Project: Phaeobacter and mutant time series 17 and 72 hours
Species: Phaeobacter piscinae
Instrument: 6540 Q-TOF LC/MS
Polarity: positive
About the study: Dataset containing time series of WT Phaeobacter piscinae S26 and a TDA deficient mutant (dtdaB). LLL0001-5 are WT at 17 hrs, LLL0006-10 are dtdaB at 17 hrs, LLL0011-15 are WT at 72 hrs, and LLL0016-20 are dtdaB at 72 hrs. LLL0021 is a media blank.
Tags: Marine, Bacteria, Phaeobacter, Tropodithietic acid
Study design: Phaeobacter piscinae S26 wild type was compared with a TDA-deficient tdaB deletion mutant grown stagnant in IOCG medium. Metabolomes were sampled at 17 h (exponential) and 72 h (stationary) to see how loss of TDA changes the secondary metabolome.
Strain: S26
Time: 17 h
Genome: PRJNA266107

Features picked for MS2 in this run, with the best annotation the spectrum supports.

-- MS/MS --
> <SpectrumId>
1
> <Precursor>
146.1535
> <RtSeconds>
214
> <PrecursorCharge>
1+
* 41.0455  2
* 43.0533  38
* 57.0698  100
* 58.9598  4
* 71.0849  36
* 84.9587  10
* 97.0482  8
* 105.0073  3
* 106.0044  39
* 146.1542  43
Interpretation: Composition C8H20NO+; not identified further. (p = 1.00).
Assigned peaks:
146.1542 precursor
71.0849 C5H11+ (loss of C3H9NO)
57.0698 C4H9+ (loss of C4H11NO)
43.0533 C3H7+

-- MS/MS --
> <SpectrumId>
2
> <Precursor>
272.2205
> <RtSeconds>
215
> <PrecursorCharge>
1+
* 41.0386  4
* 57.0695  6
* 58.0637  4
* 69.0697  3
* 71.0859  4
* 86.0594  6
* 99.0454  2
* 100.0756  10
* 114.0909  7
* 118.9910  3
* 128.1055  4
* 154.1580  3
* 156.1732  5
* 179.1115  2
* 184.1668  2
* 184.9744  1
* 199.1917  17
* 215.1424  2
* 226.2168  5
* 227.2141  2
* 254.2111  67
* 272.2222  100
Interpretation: Likely formula C15H29NO3 ([M+H]+, ion C15H30NO3+). (p = 0.82).
Assigned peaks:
272.2222 precursor
254.2111 C15H28NO2+ (loss of H2O)
226.2168 C14H28NO+ (loss of CH2O2)
114.0909 C6H12NO+
100.0756 C5H10NO+
86.0594 C4H8NO+
71.0859 C5H11+
69.0697 C5H9+
57.0695 C4H9+
41.0386 C3H5+

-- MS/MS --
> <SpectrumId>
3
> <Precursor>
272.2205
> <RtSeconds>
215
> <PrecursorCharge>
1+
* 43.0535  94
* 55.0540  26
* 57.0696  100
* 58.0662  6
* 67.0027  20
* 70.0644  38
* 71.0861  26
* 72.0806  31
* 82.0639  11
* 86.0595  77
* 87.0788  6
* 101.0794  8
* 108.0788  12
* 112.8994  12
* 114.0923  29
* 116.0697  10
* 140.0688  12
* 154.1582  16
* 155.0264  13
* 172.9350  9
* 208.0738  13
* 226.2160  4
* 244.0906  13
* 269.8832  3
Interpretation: Likely formula C15H29NO3 ([M+H]+, ion C15H30NO3+). (p = 0.95).
Ranked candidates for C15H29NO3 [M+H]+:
CCCCCCCCC(C)N1CC(O)CC1C(=O)O: 16%
1-decyl-4-hydroxypyrrolidine-2-carboxylic acid, CCCCCCCCCCN1CC(O)CC1C(=O)O: 7%
none of these: 77%
Assigned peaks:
226.2160 C14H28NO+ (loss of CH2O2)
154.1582 C10H20N+
116.0697 C5H10NO2+
86.0595 C4H8NO+
72.0806 C4H10N+
71.0861 C5H11+
70.0644 C4H8N+
58.0662 C3H8N+
57.0696 C4H9+
55.0540 C4H7+
43.0535 C3H7+

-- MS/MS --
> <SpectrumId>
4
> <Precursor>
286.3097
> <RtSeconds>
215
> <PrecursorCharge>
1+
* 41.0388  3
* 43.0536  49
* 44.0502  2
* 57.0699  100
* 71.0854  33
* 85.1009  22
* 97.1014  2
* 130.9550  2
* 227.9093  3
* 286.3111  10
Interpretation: Composition C18H40NO+; not identified further. (p = 0.99).
Assigned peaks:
286.3111 precursor
85.1009 C6H13+
71.0854 C5H11+
57.0699 C4H9+
43.0536 C3H7+

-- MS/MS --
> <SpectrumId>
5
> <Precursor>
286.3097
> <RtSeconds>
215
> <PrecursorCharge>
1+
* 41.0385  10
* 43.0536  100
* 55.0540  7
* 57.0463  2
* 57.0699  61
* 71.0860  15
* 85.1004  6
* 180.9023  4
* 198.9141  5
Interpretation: Composition C18H40NO+; not identified further. (p = 0.93).
Assigned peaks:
85.1004 C6H13+
71.0860 C5H11+
57.0699 C4H9+
55.0540 C4H7+
43.0536 C3H7+
41.0385 C3H5+

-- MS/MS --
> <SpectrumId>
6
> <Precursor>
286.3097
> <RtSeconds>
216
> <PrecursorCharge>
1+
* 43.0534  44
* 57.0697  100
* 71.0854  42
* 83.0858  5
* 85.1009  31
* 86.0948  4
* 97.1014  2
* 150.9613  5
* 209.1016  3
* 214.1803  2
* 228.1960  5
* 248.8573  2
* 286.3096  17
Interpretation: Composition C18H40NO+; not identified further. (p = 0.99).
Assigned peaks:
286.3096 precursor
85.1009 C6H13+
83.0858 C6H11+
71.0854 C5H11+
57.0697 C4H9+
43.0534 C3H7+

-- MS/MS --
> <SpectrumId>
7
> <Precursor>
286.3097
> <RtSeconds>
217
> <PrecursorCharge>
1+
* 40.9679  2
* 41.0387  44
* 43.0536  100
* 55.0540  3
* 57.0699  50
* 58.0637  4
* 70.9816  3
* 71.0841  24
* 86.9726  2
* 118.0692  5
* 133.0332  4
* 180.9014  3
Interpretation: Composition C18H40NO+; not identified further. (p = 0.93).
Assigned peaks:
57.0699 C4H9+
43.0536 C3H7+
41.0387 C3H5+

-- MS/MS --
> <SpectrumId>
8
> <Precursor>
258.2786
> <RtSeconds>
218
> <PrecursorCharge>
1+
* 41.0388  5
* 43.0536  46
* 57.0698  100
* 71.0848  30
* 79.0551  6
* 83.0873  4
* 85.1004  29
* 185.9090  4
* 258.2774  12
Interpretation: Composition C16H36NO+; not identified further. (p = 0.99).
Assigned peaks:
258.2774 precursor
85.1004 C6H13+
71.0848 C5H11+
57.0698 C4H9+
43.0536 C3H7+
41.0388 C3H5+

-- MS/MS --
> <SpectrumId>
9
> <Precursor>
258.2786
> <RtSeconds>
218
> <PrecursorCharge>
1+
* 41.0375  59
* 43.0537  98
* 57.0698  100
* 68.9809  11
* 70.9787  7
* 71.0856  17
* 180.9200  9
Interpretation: Composition C16H36NO+; not identified further. (p = 0.96).
Assigned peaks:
71.0856 C5H11+
57.0698 C4H9+
43.0537 C3H7+
41.0375 C3H5+

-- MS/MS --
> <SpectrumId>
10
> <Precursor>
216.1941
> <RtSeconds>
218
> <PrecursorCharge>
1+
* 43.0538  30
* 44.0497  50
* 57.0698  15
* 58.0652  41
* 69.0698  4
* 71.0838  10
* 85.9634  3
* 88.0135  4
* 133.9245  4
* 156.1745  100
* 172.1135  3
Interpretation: Likely formula C12H25NO2 ([M+H]+, ion C12H26NO2+). (p = 0.97).
Assigned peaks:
156.1745 C10H22N+ (loss of C2H4O2)
58.0652 C3H8N+
57.0698 C4H9+
44.0497 C2H6N+
43.0538 C3H7+

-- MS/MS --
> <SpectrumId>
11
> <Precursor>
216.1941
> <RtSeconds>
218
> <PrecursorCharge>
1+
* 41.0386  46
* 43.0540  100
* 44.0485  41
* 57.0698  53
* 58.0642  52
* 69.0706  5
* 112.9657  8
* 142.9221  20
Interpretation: Likely formula C12H25NO2 ([M+H]+, ion C12H26NO2+). (p = 0.98).
Assigned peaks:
69.0706 C5H9+
58.0642 C3H8N+
57.0698 C4H9+
44.0485 C2H6N+
43.0540 C3H7+
41.0386 C3H5+

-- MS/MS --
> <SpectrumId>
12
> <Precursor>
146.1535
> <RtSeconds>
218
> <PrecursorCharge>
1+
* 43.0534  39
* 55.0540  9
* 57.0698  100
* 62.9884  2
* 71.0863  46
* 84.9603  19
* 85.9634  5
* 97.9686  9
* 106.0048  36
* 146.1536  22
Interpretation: Composition C8H20NO+; not identified further. (p = 1.00).
Assigned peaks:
146.1536 precursor
71.0863 C5H11+ (loss of C3H9NO)
57.0698 C4H9+ (loss of C4H11NO)
55.0540 C4H7+ (loss of C4H13NO)
43.0534 C3H7+

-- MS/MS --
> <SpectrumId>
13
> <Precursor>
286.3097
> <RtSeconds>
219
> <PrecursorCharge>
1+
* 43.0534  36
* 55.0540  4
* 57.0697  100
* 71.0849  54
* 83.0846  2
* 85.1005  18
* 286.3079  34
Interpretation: Composition C18H40NO+; not identified further. (p = 1.00).
Assigned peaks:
286.3079 precursor
85.1005 C6H13+
71.0849 C5H11+
57.0697 C4H9+
55.0540 C4H7+
43.0534 C3H7+

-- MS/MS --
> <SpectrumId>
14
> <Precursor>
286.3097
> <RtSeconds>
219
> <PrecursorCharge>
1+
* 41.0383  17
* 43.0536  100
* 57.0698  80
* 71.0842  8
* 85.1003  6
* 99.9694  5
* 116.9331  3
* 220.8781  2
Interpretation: Composition C18H40NO+; not identified further. (p = 0.93).
Assigned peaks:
85.1003 C6H13+
57.0698 C4H9+
43.0536 C3H7+
41.0383 C3H5+

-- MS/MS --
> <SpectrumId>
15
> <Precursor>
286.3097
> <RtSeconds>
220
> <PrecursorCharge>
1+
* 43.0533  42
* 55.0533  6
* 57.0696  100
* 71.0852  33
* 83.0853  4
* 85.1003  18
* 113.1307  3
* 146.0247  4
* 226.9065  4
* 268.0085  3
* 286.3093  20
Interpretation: Composition C18H40NO+; not identified further. (p = 0.99).
Assigned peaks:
286.3093 precursor
85.1003 C6H13+
83.0853 C6H11+
71.0852 C5H11+
57.0696 C4H9+
55.0533 C4H7+
43.0533 C3H7+

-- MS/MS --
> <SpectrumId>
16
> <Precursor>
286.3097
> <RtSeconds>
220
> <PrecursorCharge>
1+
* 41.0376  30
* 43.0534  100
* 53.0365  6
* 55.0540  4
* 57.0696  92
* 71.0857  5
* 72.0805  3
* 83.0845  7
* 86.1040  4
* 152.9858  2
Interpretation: Composition C18H40NO+; not identified further. (p = 0.93).
Assigned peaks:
83.0845 C6H11+
71.0857 C5H11+
57.0696 C4H9+
43.0534 C3H7+
41.0376 C3H5+

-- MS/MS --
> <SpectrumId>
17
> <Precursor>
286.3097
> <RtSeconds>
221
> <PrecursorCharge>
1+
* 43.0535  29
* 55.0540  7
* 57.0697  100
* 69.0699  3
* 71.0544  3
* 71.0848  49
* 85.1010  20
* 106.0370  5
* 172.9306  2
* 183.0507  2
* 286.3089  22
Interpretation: Composition C18H40NO+; not identified further. (p = 1.00).
Assigned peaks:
286.3089 precursor
85.1010 C6H13+
71.0848 C5H11+
57.0697 C4H9+
55.0540 C4H7+
43.0535 C3H7+

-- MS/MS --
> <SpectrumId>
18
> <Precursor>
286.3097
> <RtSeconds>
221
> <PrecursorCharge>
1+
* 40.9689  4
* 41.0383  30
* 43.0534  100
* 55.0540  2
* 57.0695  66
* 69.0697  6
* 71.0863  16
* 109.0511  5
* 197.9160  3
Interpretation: Composition C18H40NO+; not identified further. (p = 0.93).
Assigned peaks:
71.0863 C5H11+
69.0697 C5H9+
57.0695 C4H9+
43.0534 C3H7+
41.0383 C3H5+

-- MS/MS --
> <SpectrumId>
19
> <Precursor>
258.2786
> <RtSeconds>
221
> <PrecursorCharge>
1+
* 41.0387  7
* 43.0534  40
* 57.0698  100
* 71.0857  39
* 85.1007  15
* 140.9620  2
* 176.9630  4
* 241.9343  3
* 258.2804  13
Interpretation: Composition C16H36NO+; not identified further. (p = 0.99).
Assigned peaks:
258.2804 precursor
85.1007 C6H13+
71.0857 C5H11+
57.0698 C4H9+
43.0534 C3H7+
41.0387 C3H5+

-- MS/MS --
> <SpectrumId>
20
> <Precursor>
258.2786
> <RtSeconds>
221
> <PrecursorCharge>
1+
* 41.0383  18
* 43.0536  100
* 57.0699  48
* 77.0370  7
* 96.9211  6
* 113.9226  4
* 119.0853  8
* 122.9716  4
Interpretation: Composition C16H36NO+; not identified further. (p = 0.96).
Assigned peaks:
57.0699 C4H9+
43.0536 C3H7+
41.0383 C3H5+

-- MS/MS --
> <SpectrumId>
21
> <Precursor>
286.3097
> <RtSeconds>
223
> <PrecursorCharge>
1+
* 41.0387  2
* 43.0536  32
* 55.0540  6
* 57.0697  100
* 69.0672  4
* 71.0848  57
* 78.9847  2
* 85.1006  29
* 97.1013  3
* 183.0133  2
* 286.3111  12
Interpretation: Composition C18H40NO+; not identified further. (p = 1.00).
Assigned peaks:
286.3111 precursor
85.1006 C6H13+
71.0848 C5H11+
57.0697 C4H9+
55.0540 C4H7+
43.0536 C3H7+

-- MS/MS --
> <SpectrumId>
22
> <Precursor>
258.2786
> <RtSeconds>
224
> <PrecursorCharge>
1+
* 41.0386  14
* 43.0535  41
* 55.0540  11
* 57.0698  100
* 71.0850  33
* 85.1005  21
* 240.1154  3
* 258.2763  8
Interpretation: Composition C16H36NO+; not identified further. (p = 0.99).
Assigned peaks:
258.2763 precursor
85.1005 C6H13+
71.0850 C5H11+
57.0698 C4H9+
55.0540 C4H7+
43.0535 C3H7+
41.0386 C3H5+
